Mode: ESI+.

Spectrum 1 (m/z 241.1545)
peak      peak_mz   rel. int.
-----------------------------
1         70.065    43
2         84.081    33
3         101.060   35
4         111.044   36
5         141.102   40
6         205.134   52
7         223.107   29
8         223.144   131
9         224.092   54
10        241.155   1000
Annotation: Ion formula C12H21N2O3+; adduct and structure open. Elutes at 0.4 min.
Annotated peaks: 70.065 C4H8N+; 84.081 C5H10N+; 101.060 C5H9O2+; 111.044 C6H7O2+; 141.102 C7H13N2O+; 205.134 C12H17N2O+; 223.144 C12H19N2O2+; 241.155 C12H21N2O3+ precursor

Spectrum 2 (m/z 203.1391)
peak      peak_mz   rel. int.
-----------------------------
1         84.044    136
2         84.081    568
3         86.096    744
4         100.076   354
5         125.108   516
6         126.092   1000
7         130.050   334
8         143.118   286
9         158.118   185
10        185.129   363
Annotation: Ion formula C9H19N2O3+; adduct and structure open. Elutes at 0.4 min.
Annotated peaks: 84.044 C4H6NO+; 84.081 C5H10N+; 86.096 C5H12N+; 100.076 C5H10NO+; 125.108 C7H13N2+; 126.092 C7H12NO+; 130.050 C5H8NO3+; 143.118 C7H15N2O+; 158.118 C8H16NO2+; 185.129 C9H17N2O2+

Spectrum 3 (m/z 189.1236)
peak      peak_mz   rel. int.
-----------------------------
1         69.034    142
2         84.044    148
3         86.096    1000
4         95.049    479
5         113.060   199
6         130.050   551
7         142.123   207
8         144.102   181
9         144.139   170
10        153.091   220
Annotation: Likely formula C8H16N2O3 ([M+H]+, ion C8H17N2O3+). Elutes at 0.4 min.
Annotated peaks: 69.034 C4H5O+; 84.044 C4H6NO+; 86.096 C5H12N+; 95.049 C6H7O+; 113.060 C6H9O2+; 130.050 C5H8NO3+; 144.102 C7H14NO2+

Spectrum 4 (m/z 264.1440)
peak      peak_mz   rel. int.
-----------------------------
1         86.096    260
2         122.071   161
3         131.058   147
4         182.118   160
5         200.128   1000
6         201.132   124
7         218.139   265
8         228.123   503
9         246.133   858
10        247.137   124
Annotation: Level 3: related to the [M+H]+ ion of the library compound, CC(C)CC(NC(C=O)C(O)C(O)C(O)CO)C(=O)O, with -CH2O (-30.0106 Da). Likely C11H21NO6, observed as [M+H]+. The link is tentative. Elutes at 0.4 min.
Annotated peaks: 86.096 C5H12N+; 182.118 C10H16NO2+; 200.128 C10H18NO3+; 218.139 C10H20NO4+; 228.123 C11H18NO4+; 246.133 C11H20NO5+

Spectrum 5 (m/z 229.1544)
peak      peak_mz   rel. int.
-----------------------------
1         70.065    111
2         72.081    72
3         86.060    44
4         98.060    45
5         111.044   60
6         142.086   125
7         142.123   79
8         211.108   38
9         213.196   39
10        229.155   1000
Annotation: Likely formula C11H20N2O3 ([M+H]+, ion C11H21N2O3+). Elutes at 0.4 min.
Annotated peaks: 70.065 C4H8N+; 72.081 C4H10N+; 86.060 C4H8NO+; 98.060 C5H8NO+; 111.044 C6H7O2+; 142.086 C7H12NO2+; 142.123 C8H16NO+; 229.155 C11H21N2O3+ precursor

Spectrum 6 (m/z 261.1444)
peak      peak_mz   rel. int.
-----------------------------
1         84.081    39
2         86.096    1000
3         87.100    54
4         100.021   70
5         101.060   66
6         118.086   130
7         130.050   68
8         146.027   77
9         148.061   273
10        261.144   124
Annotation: [M+H]+ of C11H20N2O5. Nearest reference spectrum Leu-Glu, CC(C)CC(N)C(=O)NC(CCC(=O)O)C(=O)O; the fit is partial, so an isomer is as likely. Alternative with the same formula: Isoleucylglutamate (CCC(C)C(N)C(=O)NC(CCC(=O)O)C(=O)O). Elutes at 0.4 min.
Annotated peaks: 84.081 C5H10N+; 86.096 C5H12N+; 118.086 C5H12NO2+; 130.050 C5H8NO3+; 148.061 C5H10NO4+; 261.144 C11H21N2O5+ precursor

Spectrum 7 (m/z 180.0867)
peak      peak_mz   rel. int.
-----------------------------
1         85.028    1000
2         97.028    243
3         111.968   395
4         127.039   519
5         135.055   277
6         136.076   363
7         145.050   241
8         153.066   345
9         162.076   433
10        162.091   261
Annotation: Ion formula C6H14NO5+; adduct and structure open. Elutes at 0.4 min.
Annotated peaks: 85.028 C4H5O2+; 97.028 C5H5O2+; 127.039 C6H7O3+; 145.050 C6H9O4+; 162.076 C6H12NO4+
Possible structures for C6H13NO5 [M+H]+ (probability): 11% 2-amino-6-(hydroxymethyl)oxane-3,4,5-triol, NC1OC(CO)C(O)C(O)C1O; 7% 2-amino-2,5-bis(hydroxymethyl)oxolane-3,4-diol, NC1(CO)OC(CO)C(O)C1O; 82% other

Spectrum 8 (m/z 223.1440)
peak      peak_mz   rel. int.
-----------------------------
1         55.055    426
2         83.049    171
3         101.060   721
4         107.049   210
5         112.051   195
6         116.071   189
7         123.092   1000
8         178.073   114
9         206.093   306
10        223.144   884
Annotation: Ion formula C12H19N2O2+; adduct and structure open. Elutes at 0.4 min.
Annotated peaks: 55.055 C4H7+; 83.049 C5H7O+; 101.060 C5H9O2+; 107.049 C7H7O+; 116.071 C5H10NO2+; 123.092 C7H11N2+; 223.144 C12H19N2O2+ precursor
